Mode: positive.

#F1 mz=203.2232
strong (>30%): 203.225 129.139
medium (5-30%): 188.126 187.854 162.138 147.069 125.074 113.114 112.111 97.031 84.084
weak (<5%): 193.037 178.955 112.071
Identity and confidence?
Ion C10H27N4+, likely [M+H]+ of C10H26N4; structure open. Class: Organonitrogen compounds. Estimated probability 0.94. Elutes at 3.5 min.
Peaks:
- m/z 129.139 C7H17N2+ (loss of C3H10N2)
- m/z 203.225 C10H27N4+ precursor
Chance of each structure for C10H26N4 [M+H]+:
- Spermine, NCCCNCCCCNCCCN (44%)
- Thermospermine, NCCCCNCCCNCCCN (10%)
- not listed (46%)

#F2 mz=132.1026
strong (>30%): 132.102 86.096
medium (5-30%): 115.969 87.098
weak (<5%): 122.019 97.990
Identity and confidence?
Ion C6H14NO2+, likely [M+H]+ of C6H13NO2; structure open. Class: Carboxylic acids and derivatives. Estimated probability 0.91. Elutes at 5.4 min.
Peaks:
- m/z 86.096 C5H12N+ (loss of CH2O2)
- m/z 132.102 C6H14NO2+ precursor
Chance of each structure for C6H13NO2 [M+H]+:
- Leucine, CC(C)CC(N)C(=O)O (26%)
- not listed (74%)

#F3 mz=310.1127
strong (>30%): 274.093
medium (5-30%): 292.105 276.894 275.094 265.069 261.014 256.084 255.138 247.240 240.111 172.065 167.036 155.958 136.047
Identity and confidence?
Ion formula C11H20NO9+; adduct and structure open. Estimated probability 0.98. Elutes at 7.1 min.
Peaks:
- m/z 167.036 C8H7O4+
- m/z 256.084 C11H14NO6+ (loss of 3 H2O)
- m/z 274.093 C11H16NO7+ (loss of 2 H2O)
- m/z 292.105 C11H18NO8+ (loss of H2O)
Chance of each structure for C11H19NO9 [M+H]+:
- N-acetylneuraminate, CC(=O)NC1C(O)CC(O)(C(=O)O)OC1C(O)C(O)CO (24%)
- Aceneuramic acid, CC(=O)NC(C(O)CC(=O)C(=O)O)C(O)C(O)C(O)CO (10%)
- CC(=O)NC(C(O)C(O)CO)C1OC(O)(C(=O)O)CC1O (9%)
- not listed (57%)

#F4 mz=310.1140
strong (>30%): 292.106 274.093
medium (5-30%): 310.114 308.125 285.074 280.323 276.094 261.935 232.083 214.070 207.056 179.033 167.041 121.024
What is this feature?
Ion formula C11H20NO9+; adduct and structure open. Estimated probability 0.94. Elutes at 8.2 min.
Peaks:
- m/z 179.033 C9H7O4+
- m/z 214.070 C9H12NO5+ (loss of C2H8O4)
- m/z 232.083 C9H14NO6+ (loss of C2H6O3)
- m/z 274.093 C11H16NO7+ (loss of 2 H2O)
- m/z 292.106 C11H18NO8+ (loss of H2O)
- m/z 310.114 C11H20NO9+ precursor
Chance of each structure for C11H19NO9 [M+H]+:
- N-acetylneuraminate, CC(=O)NC1C(O)CC(O)(C(=O)O)OC1C(O)C(O)CO (9%)
- CC(=O)NC(C(O)C(O)CO)C1OC(O)(C(=O)O)CC1O (7%)
- Aceneuramic acid, CC(=O)NC(C(O)CC(=O)C(=O)O)C(O)C(O)C(O)CO (6%)
- not listed (78%)

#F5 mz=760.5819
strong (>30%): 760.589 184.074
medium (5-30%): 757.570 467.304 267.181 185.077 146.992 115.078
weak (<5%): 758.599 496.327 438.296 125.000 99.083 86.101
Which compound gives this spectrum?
[M+H]+ of PC 34:1, C42H82NO8P (rule-based lipid annotation). Elutes at 11.5 min.

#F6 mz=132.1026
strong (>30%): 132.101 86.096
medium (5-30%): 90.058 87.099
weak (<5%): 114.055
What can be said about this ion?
Ion C6H14NO2+, likely [M+H]+ of C6H13NO2; structure open. Class: Carboxylic acids and derivatives. Estimated probability 0.99. Elutes at 11.7 min.
Peaks:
- m/z 86.096 C5H12N+ (loss of CH2O2)
- m/z 132.101 C6H14NO2+ precursor
Chance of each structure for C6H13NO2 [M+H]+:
- 2-(propylamino)propanoic acid, CCCNC(C)C(=O)O (7%)
- Leucine, CC(C)CC(N)C(=O)O (7%)
- not listed (86%)

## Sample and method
MS platform: maXis
Run type: blank
Method: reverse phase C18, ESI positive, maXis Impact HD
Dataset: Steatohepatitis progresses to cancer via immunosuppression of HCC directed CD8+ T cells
